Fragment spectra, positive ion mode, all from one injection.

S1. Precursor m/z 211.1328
81.070 8 C6H9+
105.070 7 C8H9+
107.086 11 C8H11+
109.065 10 C7H9O+
109.101 17 C8H13+
119.086 17 C9H11+ (loss of C3H8O3)
123.080 9 C8H11O+ (loss of C4H8O2)
123.117 13 C9H15+ (loss of C3H4O3)
133.101 55 C10H13+ (loss of C2H6O3)
137.096 26 C9H13O+ (loss of C3H6O2)
151.075 18 C9H11O2+ (loss of C3H8O)
151.112 83 C10H15O+ (loss of C2H4O2)
155.086 8
161.096 15 C11H13O+ (loss of CH6O2)
179.071 9
179.107 100 C11H15O2+ (loss of CH4O)
183.080 7
183.117 11
193.122 26 C12H17O2+ (loss of H2O)
202.078 35
203.084 7
211.133 87 C12H19O3+ precursor
Annotation: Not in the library, but it fragments like Methyl jasmonate (CCC=CCC1C(=O)CCC1CC(=O)OC) offset by -14.0157 = -CH2. (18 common, 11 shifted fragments) Likely C12H18O3, observed as [M+H]+. Probably one CH2 fewer (demethylated form or lower homolog); the site is not known. The link is tentative. tR 431 s.

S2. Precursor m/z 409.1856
109.065 6 C7H9O+
202.078 58
203.084 11
225.127 6 C16H17O+
229.123 7 C15H17O2+
253.123 6
257.118 6 C16H17O3+
271.133 9 C17H19O3+
285.149 7 C18H21O3+
289.142 8
299.128 8 C18H19O4+
313.144 8 C19H21O4+ (loss of C2H8O4)
317.102 7
317.139 8 C18H21O5+ (loss of C3H8O3)
331.154 11 C19H23O5+ (loss of C2H6O3)
349.129 6 C18H21O7+ (loss of C3H8O)
349.164 8 C19H25O6+ (loss of C2H4O2)
359.149 8 C20H23O6+ (loss of CH6O2)
377.122 7
377.159 15 C20H25O7+ (loss of CH4O)
391.179 16
409.184 100 C21H29O8+ precursor
Annotation: Likely formula C21H28O8 ([M+H]+, ion C21H29O8+). tR 431 s.

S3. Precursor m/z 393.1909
202.078 57
203.084 11
229.122 8 C15H17O2+
245.118 9 C15H17O3+
255.101 9
255.138 9 C17H19O2+
273.112 9 C16H17O4+
283.133 10 C18H19O3+
287.128 9 C17H19O4+
297.149 8 C19H21O3+ (loss of C2H8O4)
301.142 10
315.123 12 C18H19O5+ (loss of C3H10O2)
315.158 17 C19H23O4+ (loss of C2H6O3)
319.154 8 C18H23O5+ (loss of C3H6O2)
333.132 13 C18H21O6+ (loss of C3H8O)
333.170 13 C19H25O5+ (loss of C2H4O2)
343.154 12 C20H23O5+ (loss of CH6O2)
361.128 15
361.164 15 C20H25O6+ (loss of CH4O)
375.145 8
375.181 14 C21H27O6+ (loss of H2O)
393.189 100 C21H29O7+ precursor
Annotation: Likely formula C21H28O7 ([M+H]+, ion C21H29O7+). tR 432 s.

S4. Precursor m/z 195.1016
55.018 4 C3H3O+
67.054 4 C5H7+
79.054 4 C6H7+
81.070 6 C6H9+
91.054 13 C7H7+
93.070 6 C7H9+
107.086 15 C8H11+ (loss of C3H4O3)
119.086 7 C9H11+ (loss of C2H4O3)
121.101 21 C9H13+ (loss of C2H2O3)
125.060 5 C7H9O2+ (loss of C4H6O)
125.096 22 C8H13O+ (loss of C3H2O2)
131.086 49 C10H11+ (loss of CH2O2 + H2O)
133.101 5 C10H13+ (loss of CH2O3)
135.081 9 C9H11O+ (loss of C2H4O2)
135.117 4
139.112 8 C9H15O+ (loss of C2O2)
149.096 34 C10H13O+ (loss of CH2O2)
153.091 29 C9H13O2+ (loss of C2H2O)
167.107 39 C10H15O2+ (loss of CO)
177.091 11 C11H13O2+ (loss of H2O)
177.127 3
195.102 100 C11H15O3+ precursor
Annotation: The ion is C11H15O3+. tR 433 s.

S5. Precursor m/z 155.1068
43.018 2
57.033 3
67.054 18 C5H7+ (loss of C4H8O2)
72.937 5
81.070 4
83.049 2
85.065 2
90.948 3
95.049 5 C6H7O+ (loss of C3H8O)
95.086 10 C7H11+ (loss of C2H4O2)
97.065 3
109.065 4
109.101 100 C8H13+ (loss of CH2O2)
113.096 3
113.964 25
127.075 4
127.112 4 C8H15O+ (loss of CO)
131.974 19
137.060 2
137.096 13 C9H13O+ (loss of H2O)
155.107 33 C9H15O2+ precursor
Annotation: Likely formula C9H14O2 ([M+H]+, ion C9H15O2+). tR 434 s.
Chance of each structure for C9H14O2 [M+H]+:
- 4-Oxo-2-nonenal, CCCCCC(=O)C=CC=O: 6%
- 5-pentyl-3H-furan-2-one, CCCCCC1=CCC(=O)O1: 6%
- 2-propan-2-ylcyclohexane-1,4-dione, CC(C)C1CC(=O)CCC1=O: 3%
- something else: 85%

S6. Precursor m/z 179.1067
81.070 7 C6H9+ (loss of C5H6O2)
91.054 4 C7H7+ (loss of C4H8O2)
93.070 7 C7H9+ (loss of C4H6O2)
95.049 3
95.086 3 C7H11+ (loss of C4H4O2)
105.070 9 C8H9+ (loss of C3H6O2)
107.086 9 C8H11+ (loss of C3H4O2)
109.028 4 C6H5O2+ (loss of C5H10)
109.065 9 C7H9O+ (loss of C4H6O)
109.101 6 C8H13+ (loss of C3H2O2)
119.085 20 C9H11+ (loss of C2H4O2)
123.080 5 C8H11O+ (loss of C3H4O)
123.117 10 C9H15+ (loss of C2O2)
133.101 25 C10H13+ (loss of CH2O2)
137.060 6 C8H9O2+ (loss of C3H6)
137.096 10 C9H13O+ (loss of C2H2O)
147.080 3
151.075 6 C9H11O2+ (loss of C2H4)
151.112 82 C10H15O+ (loss of CO)
161.096 12 C11H13O+ (loss of H2O)
161.132 3
179.107 100 C11H15O2+ precursor
Annotation: The ion is C11H15O2+. tR 435 s.

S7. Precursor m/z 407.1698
202.078 27
203.084 5
241.123 4 C16H17O2+
255.138 4 C17H19O2+
269.117 4 C17H17O3+
283.133 4 C18H19O3+
287.128 4 C17H19O4+
297.111 4
301.143 4 C18H21O4+
311.164 3 C20H23O3+ (loss of CH4O5)
315.122 5 C18H19O5+ (loss of C3H8O3)
315.156 4
329.138 5 C19H21O5+ (loss of C2H6O3)
329.174 5
347.148 7 C19H23O6+ (loss of C2H4O2)
347.185 3
357.170 4
375.143 8 C20H23O7+ (loss of CH4O)
375.180 4
389.163 6
389.196 5
407.168 100 C21H27O8+ precursor
Annotation: Likely formula C21H26O8 ([M+H]+, ion C21H27O8+). tR 435 s.

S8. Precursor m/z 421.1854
202.078 39
203.084 8
255.139 3 C17H19O2+
269.117 3 C17H17O3+
283.133 4 C18H19O3+
297.149 3 C19H21O3+
301.143 5 C18H21O4+
311.128 4 C19H19O4+
315.123 3 C18H19O5+
315.159 4 C19H23O4+
329.139 4 C19H21O5+ (loss of C3H8O3)
343.154 9 C20H23O5+ (loss of C2H6O3)
347.149 4 C19H23O6+ (loss of C3H6O2)
357.170 3 C21H25O5+ (loss of CH2O2 + H2O)
361.128 3 C19H21O7+ (loss of C3H8O)
361.168 5
371.149 5 C21H23O6+ (loss of CH6O2)
375.180 5 C21H27O6+ (loss of CH2O2)
389.160 10 C21H25O7+ (loss of CH4O)
403.175 8 C22H27O7+ (loss of H2O)
403.212 3
421.184 100 C22H29O8+ precursor
Annotation: Likely formula C22H28O8 ([M+H]+, ion C22H29O8+). tR 435 s.

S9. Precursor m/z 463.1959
202.078 42
203.082 7
325.143 3 C20H21O4+
339.159 4 C21H23O4+
343.154 3 C20H23O5+
353.138 3 C21H21O5+
357.134 3 C20H21O6+
357.170 4 C21H25O5+
367.154 3 C22H23O5+ (loss of C2H8O4)
371.149 4 C21H23O6+ (loss of C3H8O3)
385.164 5 C22H25O6+ (loss of C2H6O3)
403.175 8 C22H27O7+ (loss of C2H4O2)
413.160 4 C23H25O7+ (loss of CH6O2)
413.196 3
417.193 3
431.133 4
431.170 8 C23H27O8+ (loss of CH4O)
431.206 3
445.149 3
445.186 5 C24H29O8+ (loss of H2O)
445.223 4
463.195 100 C24H31O9+ precursor
Annotation: Likely formula C24H30O9 ([M+H]+, ion C24H31O9+). tR 436 s.

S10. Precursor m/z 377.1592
202.078 42
203.084 7
229.123 5 C15H17O2+
243.138 5 C16H19O2+
257.118 6 C16H17O3+
271.133 7 C17H19O3+
281.117 4 C18H17O3+ (loss of C2H8O4)
285.112 5 C17H17O4+ (loss of C3H8O3)
285.149 6 C18H21O3+ (loss of C2H4O4)
299.128 9 C18H19O4+ (loss of C2H6O3)
299.163 7 C19H23O3+ (loss of CH2O4)
303.157 6
317.138 12 C18H21O5+ (loss of C2H4O2)
317.174 6
327.160 5
331.153 5
331.189 5
345.132 10
345.170 11
359.149 8 C20H23O6+ (loss of H2O)
359.185 9
377.158 100 C20H25O7+ precursor
Annotation: The ion is C20H25O7+. tR 436 s.

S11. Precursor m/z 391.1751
202.078 43
203.084 8
243.138 4 C16H19O2+
253.122 5 C17H17O2+
257.118 4 C16H17O3+
267.137 5 C18H19O2+
271.133 6 C17H19O3+
285.149 6 C18H21O3+
299.128 6 C18H19O4+ (loss of C3H8O3)
303.159 4 C18H23O4+ (loss of C3H4O3)
313.143 8 C19H21O4+ (loss of C2H6O3)
313.180 4 C20H25O3+ (loss of CH2O4)
317.137 5
331.116 4
331.154 10 C19H23O5+ (loss of C2H4O2)
341.139 6 C20H21O5+ (loss of CH6O2)
345.170 8 C20H25O5+ (loss of CH2O2)
359.113 4
359.150 11 C20H23O6+ (loss of CH4O)
373.164 9 C21H25O6+ (loss of H2O)
373.201 5
391.173 100 C21H27O7+ precursor
Annotation: The ion is C21H27O7+. tR 436 s.

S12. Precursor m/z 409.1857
202.078 91
203.083 14
215.106 9 C14H15O2+
225.128 6 C16H17O+
257.117 7 C16H17O3+
261.112 7 C15H17O4+
267.139 6 C18H19O2+
271.133 10 C17H19O3+
289.107 6 C16H17O5+
289.144 7 C17H21O4+
299.127 12 C18H19O4+
313.143 10 C19H21O4+ (loss of C2H8O4)
317.138 9 C18H21O5+ (loss of C3H8O3)
317.175 6 C19H25O4+ (loss of C2H4O4)
331.153 14
335.149 6 C18H23O6+ (loss of C3H6O2)
349.127 8
349.165 11 C19H25O6+ (loss of C2H4O2)
359.150 12 C20H23O6+ (loss of CH6O2)
377.160 15 C20H25O7+ (loss of CH4O)
391.175 14 C21H27O7+ (loss of H2O)
409.184 100 C21H29O8+ precursor
Annotation: Likely formula C21H28O8 ([M+H]+, ion C21H29O8+). tR 437 s.

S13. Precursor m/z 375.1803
202.078 55
203.084 10
227.107 5 C15H15O2+
241.122 7 C16H17O2+
255.101 7 C16H15O3+
255.138 9 C17H19O2+
269.117 6 C17H17O3+
269.153 7 C18H21O2+
283.096 6
283.133 9 C18H19O3+ (loss of C3H8O3)
297.112 5 C18H17O4+ (loss of C3H10O2)
297.148 11 C19H21O3+ (loss of C2H6O3)
301.143 7 C18H21O4+ (loss of C3H6O2)
311.165 5 C20H23O3+ (loss of CH2O2 + H2O)
315.123 9 C18H19O5+ (loss of C3H8O)
315.159 14 C19H23O4+ (loss of C2H4O2)
325.143 8 C20H21O4+ (loss of CH6O2)
329.175 8 C20H25O4+ (loss of CH2O2)
343.116 8
343.154 12 C20H23O5+ (loss of CH4O)
357.170 15 C21H25O5+ (loss of H2O)
375.179 100 C21H27O6+ precursor
Annotation: The ion is C21H27O6+. tR 437 s.

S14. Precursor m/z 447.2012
201.091 3 C13H13O2+
202.078 37
203.083 9
309.112 3
309.149 4 C20H21O3+
341.138 3 C20H21O5+
351.160 4 C22H23O4+ (loss of C2H8O4)
355.154 3 C21H23O5+ (loss of C3H8O3)
355.191 3 C22H27O4+ (loss of C2H4O4)
369.170 4 C22H25O5+ (loss of C2H6O3)
373.164 3 C21H25O6+ (loss of C3H6O2)
387.144 5 C21H23O7+ (loss of C3H8O)
387.181 6 C22H27O6+ (loss of C2H4O2)
397.166 4 C23H25O6+ (loss of CH6O2)
401.159 4 C22H25O7+ (loss of C2H6O)
401.196 6 C23H29O6+ (loss of CH2O2)
403.174 4 C22H27O7+ (loss of C2H4O)
415.138 4
415.174 7 C23H27O7+ (loss of CH4O)
429.153 4
429.191 10 C24H29O7+ (loss of H2O)
447.200 100 C24H31O8+ precursor
Annotation: Likely formula C24H30O8 ([M+H]+, ion C24H31O8+). tR 439 s.

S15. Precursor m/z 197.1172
55.018 6 C3H3O+
67.054 14 C5H7+
81.070 12 C6H9+
83.049 5 C5H7O+
91.054 25 C7H7+
93.070 9 C7H9+
95.049 5 C6H7O+
105.070 18 C8H9+ (loss of C3H8O3)
107.085 19 C8H11+ (loss of C3H6O3)
109.101 38 C8H13+ (loss of C3H4O3)
119.086 13 C9H11+ (loss of C2H6O3)
123.080 5 C8H11O+ (loss of C3H6O2)
123.117 8 C9H15+ (loss of C2H2O3)
133.101 100 C10H13+ (loss of CH2O2 + H2O)
137.096 13 C9H13O+ (loss of C2H4O2)
143.085 8 C11H11+ (loss of 3 H2O)
151.112 47 C10H15O+ (loss of CH2O2)
161.096 24 C11H13O+ (loss of 2 H2O)
165.091 7 C10H13O2+ (loss of CH4O)
169.122 7 C10H17O2+ (loss of CO)
179.107 16 C11H15O2+ (loss of H2O)
197.117 34 C11H17O3+ precursor
Annotation: The ion is C11H17O3+. tR 439 s.
Chance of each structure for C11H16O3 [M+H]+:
- Loliolide, CC1(C)CC(O)CC2(C)OC(=O)C=C12: 9%
- 1-oxacyclododec-9-ene-2,12-dione, O=C1CC=CCCCCCCC(=O)O1: 4%
- something else: 87%

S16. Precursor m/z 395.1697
123.080 6 C8H11O+
202.078 53
203.084 10
215.107 6 C14H15O2+
229.123 5 C15H17O2+
243.102 5 C15H15O3+
257.118 10 C16H17O3+
261.113 6 C15H17O4+
271.133 5 C17H19O3+
275.128 7 C16H19O4+
285.113 8
289.144 6 C17H21O4+
303.122 9 C17H19O5+ (loss of C3H8O3)
303.159 7 C18H23O4+ (loss of C2H4O4)
317.137 11
317.176 5 C19H25O4+ (loss of CH2O4)
335.149 9 C18H23O6+ (loss of C2H4O2)
345.133 5 C19H21O6+ (loss of CH6O2)
345.170 5
363.144 12 C19H23O7+ (loss of CH4O)
377.162 6
395.168 100 C20H27O8+ precursor
Annotation: Likely formula C20H26O8 ([M+H]+, ion C20H27O8+). tR 440 s.

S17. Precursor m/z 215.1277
67.054 3 C5H7+
81.070 2 C6H9+
91.054 5 C7H7+
93.070 2 C7H9+
95.049 1
105.070 2 C8H9+
107.085 5 C8H11+
109.101 10 C8H13+
113.060 1
119.085 2 C9H11+ (loss of C2H8O4)
123.117 2 C9H15+ (loss of C2H4O4)
133.101 45 C10H13+ (loss of CH6O4)
137.096 2 C9H13O+ (loss of C2H6O3)
143.085 2 C11H11+ (loss of H8O4)
151.112 31 C10H15O+ (loss of CH2O2 + H2O)
161.096 10 C11H13O+ (loss of 3 H2O)
169.122 2 C10H17O2+ (loss of CH2O2)
179.107 8 C11H15O2+ (loss of 2 H2O)
187.112 1
197.117 6 C11H17O3+ (loss of H2O)
202.078 3
215.128 100 C11H19O4+ precursor
Annotation: The ion is C11H19O4+. tR 440 s.

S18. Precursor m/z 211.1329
71.049 12 C4H7O+
81.070 11 C6H9+
91.054 13 C7H7+
107.085 8 C8H11+
109.065 16 C7H9O+
119.085 19 C9H11+ (loss of C3H8O3)
123.080 11 C8H11O+ (loss of C4H8O2)
127.075 76
133.101 100 C10H13+ (loss of C2H6O3)
137.096 21 C9H13O+ (loss of C3H6O2)
143.085 8
147.117 11 C11H15+ (loss of CH2O2 + H2O)
151.075 11 C9H11O2+ (loss of C3H8O)
151.112 64 C10H15O+ (loss of C2H4O2)
161.096 50 C11H13O+ (loss of CH6O2)
165.127 28 C11H17O+ (loss of CH2O2)
179.107 91 C11H15O2+ (loss of CH4O)
183.117 8
193.122 62 C12H17O2+ (loss of H2O)
197.117 10
202.078 31
211.133 81 C12H19O3+ precursor
Annotation: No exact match. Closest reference: Methyl jasmonate, CCC=CCC1C(=O)CCC1CC(=O)OC ([M+H]+ 225.1485), shifted by -14.0157 (-CH2). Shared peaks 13, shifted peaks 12. So [M+H]+ of C12H18O3. The formula is firmer than the structure. tR 440 s.

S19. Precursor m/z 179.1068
67.054 4 C5H7+
79.054 2
81.070 2
83.049 2
91.054 11 C7H7+ (loss of C4H8O2)
93.070 3 C7H9+ (loss of C4H6O2)
95.049 6 C6H7O+ (loss of C5H8O)
105.070 8 C8H9+ (loss of C3H6O2)
107.085 3 C8H11+ (loss of C3H4O2)
109.065 2
113.060 3 C6H9O2+ (loss of C5H6)
117.070 5 C9H9+ (loss of C2H6O2)
119.085 13 C9H11+ (loss of C2H4O2)
131.086 2
133.101 63 C10H13+ (loss of CH2O2)
135.080 3 C9H11O+ (loss of C2H4O)
137.096 3 C9H13O+ (loss of C2H2O)
143.086 12 C11H11+ (loss of 2 H2O)
151.112 12 C10H15O+ (loss of CO)
161.096 67 C11H13O+ (loss of H2O)
163.112 2
179.107 100 C11H15O2+ precursor
Annotation: The ion is C11H15O2+. tR 441 s.

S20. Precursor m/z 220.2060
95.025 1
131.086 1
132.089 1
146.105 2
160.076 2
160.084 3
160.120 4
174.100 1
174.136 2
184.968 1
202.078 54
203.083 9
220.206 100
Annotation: Unassigned. tR 441 s.

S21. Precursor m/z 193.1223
91.054 8 C7H7+
93.070 9 C7H9+
105.070 18 C8H9+ (loss of C4H8O2)
107.086 8 C8H11+ (loss of C4H6O2)
109.065 11 C7H9O+ (loss of C5H8O)
119.086 23 C9H11+ (loss of C3H6O2)
123.081 10 C8H11O+ (loss of C4H6O)
133.065 22 C9H9O+ (loss of C3H8O)
133.101 38 C10H13+ (loss of C2H4O2)
135.081 7 C9H11O+ (loss of C3H6O)
147.081 10 C10H11O+ (loss of C2H6O)
147.117 31 C11H15+ (loss of CH2O2)
149.096 15 C10H13O+ (loss of C2H4O)
151.075 11 C9H11O2+ (loss of C3H6)
151.112 10 C10H15O+ (loss of C2H2O)
161.060 36
161.096 11 C11H13O+ (loss of CH4O)
165.091 11 C10H13O2+ (loss of C2H4)
165.127 16 C11H17O+ (loss of CO)
175.112 24 C12H15O+ (loss of H2O)
175.148 9
193.122 100 C12H17O2+ precursor
Annotation: The ion is C12H17O2+. Co-elutes with S18, which gives this ion as a fragment: possibly formed in the source. tR 442 s.

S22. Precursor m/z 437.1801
202.078 38
203.084 9
239.107 3 C16H15O2+
253.123 3 C17H17O2+
257.118 3 C16H17O3+
271.133 4 C17H19O3+
285.112 4 C17H17O4+
299.128 3 C18H19O4+
327.122 4 C19H19O5+
341.139 4 C20H21O5+ (loss of C2H8O4)
345.133 5 C19H21O6+ (loss of C3H8O3)
359.150 4
377.160 8 C20H25O7+ (loss of C2H4O2)
387.144 6 C21H23O7+ (loss of CH6O2)
387.180 4
391.177 4
401.195 3
405.154 9 C21H25O8+ (loss of CH4O)
405.191 4
419.171 6 C22H27O8+ (loss of H2O)
419.208 5
437.179 100 C22H29O9+ precursor
Annotation: The ion is C22H29O9+. tR 443 s.

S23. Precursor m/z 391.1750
202.078 36
203.084 6
211.112 4 C15H15O+
253.123 5 C17H17O2+
257.117 5 C16H17O3+
267.138 4 C18H19O2+
271.133 7 C17H19O3+
281.118 4 C18H17O3+
285.149 7 C18H21O3+
299.127 7 C18H19O4+ (loss of C3H8O3)
299.163 5
313.143 8 C19H21O4+ (loss of C2H6O3)
317.138 4 C18H21O5+ (loss of C3H6O2)
327.158 9 C20H23O4+ (loss of CH2O2 + H2O)
331.153 8 C19H23O5+ (loss of C2H4O2)
341.139 5 C20H21O5+ (loss of CH6O2)
345.169 5 C20H25O5+ (loss of CH2O2)
359.148 10 C20H23O6+ (loss of CH4O)
359.185 7
373.165 8 C21H25O6+ (loss of H2O)
373.199 6
391.173 100 C21H27O7+ precursor
Annotation: Likely formula C21H26O7 ([M+H]+, ion C21H27O7+). tR 444 s.
Chance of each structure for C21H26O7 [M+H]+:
- Salvinorin B, COC(=O)C1CC(O)C(=O)C2C1(C)CCC1C(=O)OC(c3ccoc3)CC12C: 12%
- COC1=CC(O)C2CC3OC(=O)CC4C(C)=C(OC)C(=O)C(C2(C)C1=O)C34C: 3%
- something else: 85%

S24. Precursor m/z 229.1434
93.070 16 C7H9+
95.085 18 C7H11+
109.101 29 C8H13+
119.085 16 C9H11+
133.101 80 C10H13+ (loss of C2H8O4)
137.096 25 C9H13O+ (loss of C3H8O3)
151.112 64 C10H15O+ (loss of C2H6O3)
161.096 20 C11H13O+ (loss of CH8O3)
169.086 25 C9H13O3+ (loss of C3H8O)
169.101 22
169.122 21 C10H17O2+ (loss of C2H4O2)
179.107 47 C11H15O2+ (loss of CH6O2)
183.117 22
187.112 17
197.117 20 C11H17O3+ (loss of CH4O)
201.091 20
201.127 22
202.078 91
203.085 21
211.133 41 C12H19O3+ (loss of H2O)
215.128 100 C11H19O4+ (loss of CH2)
229.142 32 C12H21O4+ precursor
Annotation: Likely formula C12H20O4 ([M+H]+, ion C12H21O4+). tR 446 s.

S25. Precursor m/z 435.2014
123.081 3 C8H11O+
202.078 40
203.083 8
255.102 4 C16H15O3+
255.138 4 C17H19O2+
297.149 4 C19H21O3+
315.123 4 C18H19O5+
325.143 5 C20H21O4+
329.138 3 C19H21O5+
339.158 5 C21H23O4+ (loss of C2H8O4)
343.118 4
343.154 4 C20H23O5+ (loss of C3H8O3)
357.170 8 C21H25O5+ (loss of C2H6O3)
361.165 4 C20H25O6+ (loss of C3H6O2)
375.143 5 C20H23O7+ (loss of C3H8O)
375.181 4 C21H27O6+ (loss of C2H4O2)
385.166 6
399.181 3 C23H27O6+ (loss of 2 H2O)
403.138 8
403.175 7 C22H27O7+ (loss of CH4O)
417.190 10 C23H29O7+ (loss of H2O)
435.199 100 C23H31O8+ precursor
Annotation: The ion is C23H31O8+. tR 447 s.

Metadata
Listed for the study as a whole: Synechococcus, environmental samples
Mass spectrometer: Orbitrap Exploris 480
This injection: method: Pos mode, MS2, Orbitrap Exploris 480, C18; material: DOM extract with medium algal extract (15 ug)
Study: DOM Interlab Ring Trial LCMS - Lab 26
